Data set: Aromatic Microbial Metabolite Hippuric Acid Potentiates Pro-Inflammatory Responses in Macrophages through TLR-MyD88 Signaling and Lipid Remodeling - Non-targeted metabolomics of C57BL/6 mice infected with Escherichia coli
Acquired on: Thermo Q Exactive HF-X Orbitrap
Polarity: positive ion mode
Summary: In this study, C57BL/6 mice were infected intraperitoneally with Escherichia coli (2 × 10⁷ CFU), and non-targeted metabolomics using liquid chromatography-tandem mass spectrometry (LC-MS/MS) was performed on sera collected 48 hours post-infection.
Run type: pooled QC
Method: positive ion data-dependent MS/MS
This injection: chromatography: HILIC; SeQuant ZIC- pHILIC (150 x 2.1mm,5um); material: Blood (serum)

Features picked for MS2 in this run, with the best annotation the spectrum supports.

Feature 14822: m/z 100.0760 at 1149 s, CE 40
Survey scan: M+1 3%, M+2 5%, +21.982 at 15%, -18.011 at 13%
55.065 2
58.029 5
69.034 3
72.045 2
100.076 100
Composition C5H10NO+; not identified further.
Possible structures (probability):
- N-methylcyclopropanecarboxamide, CNC(=O)C1CC1 as [M+H]+: 8%
- Methyl 4-aminobutyrate, COC(=O)CCCN as [M+H-H2O]+: 6%
- 1-propan-2-ylaziridin-2-one, CC(C)N1CC1=O as [M+H]+: 5%
- not listed: 81%
Peaks:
- 58.029 C2H4NO+ (C3H6 lost)
- 69.034 C4H5O+ (CH5N lost)
- 72.045 C3H6NO+ (C2H4 lost)
- 100.076 precursor

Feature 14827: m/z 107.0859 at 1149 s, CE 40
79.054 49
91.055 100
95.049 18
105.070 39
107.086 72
Composition C8H11+; not identified further.
Possible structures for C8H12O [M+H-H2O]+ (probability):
- 2,5-dimethylcyclohexa-2,4-dien-1-ol, CC1=CC=C(C)C(O)C1: 7%
- 1,5-dimethylcyclohexa-2,4-dien-1-ol, CC1=CC=CC(C)(O)C1: 6%
- 1,4-dimethylcyclohexa-2,4-dien-1-ol, CC1=CCC(C)(O)C=C1: 5%
- not listed: 82%
Peaks:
- 79.054 C6H7+ (C2H4 lost)
- 91.055 C7H7+ (CH4 lost)
- 107.086 precursor

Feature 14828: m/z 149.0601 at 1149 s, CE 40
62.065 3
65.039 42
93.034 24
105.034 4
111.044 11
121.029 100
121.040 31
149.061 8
Composition C9H9O2+; not identified further.
Possible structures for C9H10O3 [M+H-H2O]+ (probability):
- Ethyl salicylate, CCOC(=O)c1ccccc1O: 23%
- 2-Ethoxybenzoic acid, CCOc1ccccc1C(=O)O: 3%
- not listed: 74%
Peaks:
- 65.039 C5H5+ (C4H4O2 lost)
- 93.034 C6H5O+ (C3H4O lost)
- 105.034 C7H5O+ (C2H4O lost)
- 111.044 C6H7O2+ (C3H2 lost)
- 121.029 C7H5O2+ (C2H4 lost)
- 149.061 precursor

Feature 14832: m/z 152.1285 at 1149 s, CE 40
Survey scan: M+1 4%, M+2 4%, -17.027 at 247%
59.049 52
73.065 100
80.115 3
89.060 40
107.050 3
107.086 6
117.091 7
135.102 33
C6H18NO3+; most likely C6H14O3 as [M+NH4]+. No structure assigned. Class: Organooxygen compounds.
Possible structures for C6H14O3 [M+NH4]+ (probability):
- 2-(2-Ethoxyethoxy)ethanol, CCOCCOCCO: 60%
- not listed: 40%
Peaks:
- 59.049 C3H7O+ (C3H11NO2 lost)
- 73.065 C4H9O+ (C2H9NO2 lost)
- 89.060 C4H9O2+ (C2H9NO lost)
- 117.091 C6H13O2+ (H2O + NH3 lost)
- 135.102 C6H15O3+ (NH3 lost)

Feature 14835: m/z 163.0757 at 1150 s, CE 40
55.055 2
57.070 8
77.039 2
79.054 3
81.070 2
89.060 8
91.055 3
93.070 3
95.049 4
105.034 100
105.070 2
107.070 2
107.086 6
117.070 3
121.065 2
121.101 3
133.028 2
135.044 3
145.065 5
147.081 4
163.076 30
Composition C10H11O2+; not identified further.
Possible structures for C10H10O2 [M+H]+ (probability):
- Allyl benzoate, C=CCOC(=O)c1ccccc1: 20%
- Benzoylacetone, CC(=O)CC(=O)c1ccccc1: 10%
- cyclopropyl benzoate, O=C(OC1CC1)c1ccccc1: 6%
- not listed: 64%
Peaks:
- 105.034 C7H5O+ (C3H6O lost)
- 107.086 C8H11+ (C2O2 lost)
- 145.065 C10H9O+ (H2O lost)
- 163.076 precursor
